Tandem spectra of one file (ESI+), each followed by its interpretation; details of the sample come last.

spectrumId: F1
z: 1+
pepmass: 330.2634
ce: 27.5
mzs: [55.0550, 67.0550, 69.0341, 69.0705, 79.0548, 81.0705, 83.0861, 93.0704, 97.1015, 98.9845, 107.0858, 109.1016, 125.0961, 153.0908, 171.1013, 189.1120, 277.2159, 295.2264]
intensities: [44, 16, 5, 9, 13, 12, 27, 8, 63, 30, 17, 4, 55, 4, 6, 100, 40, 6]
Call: C18H36NO4+; most likely C18H32O4 as [M+NH4]+. No structure assigned. Confidence 0.95.
Peak assignments: m/z 295.2264 C18H31O3+ loss of H2O + NH3; m/z 277.2159 C18H29O2+ loss of 2 H2O + NH3; m/z 189.1120 C9H17O4+; m/z 171.1013 C9H15O3+; m/z 153.0908 C9H13O2+; m/z 125.0961 C8H13O+; m/z 109.1016 C8H13+; m/z 107.0858 C8H11+; m/z 97.1015 C7H13+; m/z 93.0704 C7H9+; m/z 83.0861 C6H11+; m/z 81.0705 C6H9+; m/z 79.0548 C6H7+; m/z 69.0705 C5H9+; m/z 69.0341 C4H5O+; m/z 67.0550 C5H7+; m/z 55.0550 C4H7+

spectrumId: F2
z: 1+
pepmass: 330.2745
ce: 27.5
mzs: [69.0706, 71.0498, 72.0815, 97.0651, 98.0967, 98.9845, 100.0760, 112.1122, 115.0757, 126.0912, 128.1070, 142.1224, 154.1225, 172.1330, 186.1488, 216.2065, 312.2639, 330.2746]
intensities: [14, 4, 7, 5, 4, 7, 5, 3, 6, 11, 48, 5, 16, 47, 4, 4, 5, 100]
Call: C17H36N3O3+; most likely C17H35N3O3 as [M+H]+. No structure assigned. Class: Fatty Acyls. Confidence 0.94.
Peak assignments: m/z 330.2746 precursor; m/z 216.2065 C11H26N3O+; m/z 186.1488 C10H20NO2+; m/z 172.1330 C9H18NO2+; m/z 154.1225 C9H16NO+; m/z 142.1224 C8H16NO+; m/z 128.1070 C7H14NO+; m/z 126.0912 C7H12NO+; m/z 115.0757 C6H11O2+; m/z 112.1122 C7H14N+; m/z 100.0760 C5H10NO+; m/z 98.0967 C6H12N+; m/z 97.0651 C6H9O+; m/z 72.0815 C4H10N+; m/z 71.0498 C4H7O+; m/z 69.0706 C5H9+

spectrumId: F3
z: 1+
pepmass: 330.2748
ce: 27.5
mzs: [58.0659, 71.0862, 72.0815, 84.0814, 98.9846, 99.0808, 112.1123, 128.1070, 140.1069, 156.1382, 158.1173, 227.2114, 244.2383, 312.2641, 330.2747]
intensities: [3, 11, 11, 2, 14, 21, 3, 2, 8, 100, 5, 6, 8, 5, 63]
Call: C17H36N3O3+; most likely C17H35N3O3 as [M+H]+. No structure assigned. Confidence 0.99.
Peak assignments: m/z 330.2747 precursor; m/z 312.2641 C17H34N3O2+ loss of H2O; m/z 244.2383 C13H30N3O+ loss of C4H6O2; m/z 227.2114 C13H27N2O+; m/z 158.1173 C8H16NO2+; m/z 156.1382 C9H18NO+; m/z 140.1069 C8H14NO+; m/z 99.0808 C6H11O+; m/z 72.0815 C4H10N+; m/z 71.0862 C5H11+

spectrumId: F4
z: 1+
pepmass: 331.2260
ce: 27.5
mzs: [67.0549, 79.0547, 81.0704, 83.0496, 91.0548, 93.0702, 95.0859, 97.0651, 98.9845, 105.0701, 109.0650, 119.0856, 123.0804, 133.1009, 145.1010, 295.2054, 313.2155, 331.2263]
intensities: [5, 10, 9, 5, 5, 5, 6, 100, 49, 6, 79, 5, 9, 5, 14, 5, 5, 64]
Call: C21H31O3+; most likely C21H30O3 as [M+H]+. No structure assigned. Class: Steroids and steroid derivatives. Confidence 1.00.
Peak assignments: m/z 331.2263 precursor; m/z 295.2054 C21H27O+ loss of 2 H2O; m/z 145.1010 C11H13+; m/z 133.1009 C10H13+; m/z 123.0804 C8H11O+; m/z 119.0856 C9H11+; m/z 109.0650 C7H9O+; m/z 105.0701 C8H9+; m/z 97.0651 C6H9O+; m/z 95.0859 C7H11+; m/z 93.0702 C7H9+; m/z 91.0548 C7H7+; m/z 83.0496 C5H7O+; m/z 81.0704 C6H9+; m/z 79.0547 C6H7+; m/z 67.0549 C5H7+

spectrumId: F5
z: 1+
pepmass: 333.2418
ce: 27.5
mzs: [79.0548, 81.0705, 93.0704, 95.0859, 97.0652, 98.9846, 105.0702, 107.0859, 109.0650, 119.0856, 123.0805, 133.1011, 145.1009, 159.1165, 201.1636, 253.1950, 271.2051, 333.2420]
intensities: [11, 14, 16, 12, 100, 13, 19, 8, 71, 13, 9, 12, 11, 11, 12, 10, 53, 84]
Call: C21H33O3+; most likely C21H32O3 as [M+H]+. No structure assigned. Confidence 0.97.
Possible structures for C21H32O3 [M+H]+ (probability): 19% CC(O)C1(O)CCC2C3CCC4=CC(=O)CCC4(C)C3CCC21C; 8% CC(O)C1C(O)CC2C3CCC4=CC(=O)CCC4(C)C3CCC21C; 5% CC(O)C1CCC2C3CCC4=CC(=O)CCC4(C)C3CCC12CO; 68% not listed
Peak assignments: m/z 333.2420 precursor; m/z 271.2051 C19H27O+ loss of C2H6O2; m/z 253.1950 C19H25+ loss of C2H8O3; m/z 201.1636 C15H21+; m/z 159.1165 C12H15+; m/z 145.1009 C11H13+; m/z 133.1011 C10H13+; m/z 123.0805 C8H11O+; m/z 119.0856 C9H11+; m/z 109.0650 C7H9O+; m/z 107.0859 C8H11+; m/z 105.0702 C8H9+; m/z 97.0652 C6H9O+; m/z 95.0859 C7H11+; m/z 93.0704 C7H9+; m/z 81.0705 C6H9+; m/z 79.0548 C6H7+

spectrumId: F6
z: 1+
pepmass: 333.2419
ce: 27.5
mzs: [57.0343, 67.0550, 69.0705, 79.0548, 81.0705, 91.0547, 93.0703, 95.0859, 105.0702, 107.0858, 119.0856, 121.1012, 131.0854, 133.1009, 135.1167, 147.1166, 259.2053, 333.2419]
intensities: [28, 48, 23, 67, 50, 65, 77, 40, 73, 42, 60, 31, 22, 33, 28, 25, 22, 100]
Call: Ion formula C21H33O3+; adduct and structure open. Confidence 1.00.
Peak assignments: m/z 333.2419 precursor; m/z 259.2053 C18H27O+ loss of C3H6O2; m/z 147.1166 C11H15+; m/z 135.1167 C10H15+; m/z 133.1009 C10H13+; m/z 131.0854 C10H11+; m/z 121.1012 C9H13+; m/z 119.0856 C9H11+; m/z 107.0858 C8H11+; m/z 105.0702 C8H9+; m/z 95.0859 C7H11+; m/z 93.0703 C7H9+; m/z 91.0547 C7H7+; m/z 81.0705 C6H9+; m/z 79.0548 C6H7+; m/z 69.0705 C5H9+; m/z 67.0550 C5H7+; m/z 57.0343 C3H5O+

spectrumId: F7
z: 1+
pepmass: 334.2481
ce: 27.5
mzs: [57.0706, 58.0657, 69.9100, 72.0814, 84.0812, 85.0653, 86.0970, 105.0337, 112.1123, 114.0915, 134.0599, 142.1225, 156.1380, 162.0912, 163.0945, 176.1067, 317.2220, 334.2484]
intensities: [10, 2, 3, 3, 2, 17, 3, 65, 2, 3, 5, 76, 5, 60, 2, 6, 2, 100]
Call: C19H32N3O2+; most likely C19H31N3O2 as [M+H]+. No structure assigned. Confidence 0.86.
Peak assignments: m/z 334.2484 precursor; m/z 176.1067 C11H14NO+; m/z 162.0912 C10H12NO+; m/z 156.1380 C9H18NO+; m/z 142.1225 C8H16NO+; m/z 134.0599 C8H8NO+; m/z 105.0337 C7H5O+; m/z 85.0653 C5H9O+; m/z 57.0706 C4H9+

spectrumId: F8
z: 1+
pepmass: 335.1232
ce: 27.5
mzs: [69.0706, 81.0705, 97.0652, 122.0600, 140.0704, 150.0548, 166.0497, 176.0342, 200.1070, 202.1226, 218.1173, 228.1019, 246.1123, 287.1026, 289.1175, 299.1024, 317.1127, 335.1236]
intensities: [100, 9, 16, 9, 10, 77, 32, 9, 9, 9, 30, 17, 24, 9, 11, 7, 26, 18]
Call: Ion formula C16H19N2O6+; adduct and structure open. Confidence 0.95.
Peak assignments: m/z 335.1236 precursor; m/z 317.1127 C16H17N2O5+ loss of H2O; m/z 299.1024 C16H15N2O4+ loss of 2 H2O; m/z 287.1026 C15H15N2O4+ loss of CH4O2; m/z 246.1123 C14H16NO3+ loss of C2H3NO3; m/z 228.1019 C14H14NO2+; m/z 218.1173 C13H16NO2+; m/z 202.1226 C13H16NO+; m/z 200.1070 C13H14NO+; m/z 176.0342 C9H6NO3+; m/z 166.0497 C8H8NO3+; m/z 150.0548 C8H8NO2+; m/z 140.0704 C7H10NO2+; m/z 122.0600 C7H8NO+; m/z 97.0652 C6H9O+; m/z 81.0705 C6H9+; m/z 69.0706 C5H9+

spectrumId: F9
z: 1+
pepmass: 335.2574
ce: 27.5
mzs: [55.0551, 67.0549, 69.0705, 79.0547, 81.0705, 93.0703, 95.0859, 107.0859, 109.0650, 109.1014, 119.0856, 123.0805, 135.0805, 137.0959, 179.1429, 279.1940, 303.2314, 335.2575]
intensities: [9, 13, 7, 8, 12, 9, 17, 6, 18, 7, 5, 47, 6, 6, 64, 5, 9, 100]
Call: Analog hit: FA 18:3 methyl ester | [M+H]+ | delta +42.0106 | +C2H2O. Likely C21H34O3, observed as [M+H]+. The scaffold is a hypothesis.
Peak assignments: m/z 335.2575 precursor; m/z 303.2314 C20H31O2+ loss of CH4O; m/z 179.1429 C12H19O+; m/z 137.0959 C9H13O+; m/z 135.0805 C9H11O+; m/z 123.0805 C8H11O+; m/z 119.0856 C9H11+; m/z 109.1014 C8H13+; m/z 109.0650 C7H9O+; m/z 107.0859 C8H11+; m/z 95.0859 C7H11+; m/z 93.0703 C7H9+; m/z 81.0705 C6H9+; m/z 79.0547 C6H7+; m/z 69.0705 C5H9+; m/z 67.0549 C5H7+; m/z 55.0551 C4H7+

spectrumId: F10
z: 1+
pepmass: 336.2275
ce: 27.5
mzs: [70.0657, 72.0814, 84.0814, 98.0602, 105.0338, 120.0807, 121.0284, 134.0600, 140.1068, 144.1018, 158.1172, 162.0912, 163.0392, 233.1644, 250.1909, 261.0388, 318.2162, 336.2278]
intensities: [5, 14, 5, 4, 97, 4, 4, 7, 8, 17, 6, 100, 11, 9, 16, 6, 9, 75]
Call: Best ion formula, uncertain: C18H30N3O3+. Confidence 0.83.
Peak assignments: m/z 336.2278 precursor; m/z 250.1909 C14H24N3O+ loss of C4H6O2; m/z 233.1644 C14H21N2O+; m/z 163.0392 C9H7O3+; m/z 162.0912 C10H12NO+; m/z 158.1172 C8H16NO2+; m/z 144.1018 C7H14NO2+; m/z 140.1068 C8H14NO+; m/z 134.0600 C8H8NO+; m/z 120.0807 C8H10N+; m/z 105.0338 C7H5O+; m/z 84.0814 C5H10N+; m/z 72.0814 C4H10N+; m/z 70.0657 C4H8N+

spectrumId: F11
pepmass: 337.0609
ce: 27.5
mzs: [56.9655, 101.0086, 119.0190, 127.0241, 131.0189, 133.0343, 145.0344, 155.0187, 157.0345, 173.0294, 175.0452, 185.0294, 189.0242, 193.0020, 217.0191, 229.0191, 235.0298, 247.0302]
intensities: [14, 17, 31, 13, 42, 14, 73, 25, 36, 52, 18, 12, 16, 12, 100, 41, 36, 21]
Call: No confident match or formula.

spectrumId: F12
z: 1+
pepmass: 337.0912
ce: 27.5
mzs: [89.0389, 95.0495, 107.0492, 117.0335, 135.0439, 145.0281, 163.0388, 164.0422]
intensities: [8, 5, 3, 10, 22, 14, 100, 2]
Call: C16H17O8+; most likely C16H16O8 as [M+H]+. No structure assigned. Confidence 0.81.
Possible structures for C16H16O8 [M+H]+ (probability): 14% Dactylifric acid, O=C(C=Cc1ccc(O)c(O)c1)OC1C=C(C(=O)O)CC(O)C1O; 9% 3-Caffeoylquinic acid lactone, O=C(C=Cc1ccc(O)c(O)c1)OC1CC2(O)CC(OC2=O)C1O; 7% 4-o-caffeoylshikimic acid, O=C(C=Cc1ccc(O)c(O)c1)OC1C(O)C=C(C(=O)O)CC1O; 5% O=C(C=Cc1ccc(O)c(O)c1)OC12CC(O)C(O)C(C1)OC2=O; 65% not listed
Peak assignments: m/z 163.0388 C9H7O3+; m/z 145.0281 C9H5O2+; m/z 135.0439 C8H7O2+; m/z 117.0335 C8H5O+; m/z 95.0495 C6H7O+; m/z 89.0389 C7H5+

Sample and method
Organism listed for the study: Bombax ceiba
Mass spectrometer: Q Exactive
Study: Reference metabolome of Bombax ceiba, several tissues, redundant spectra removed
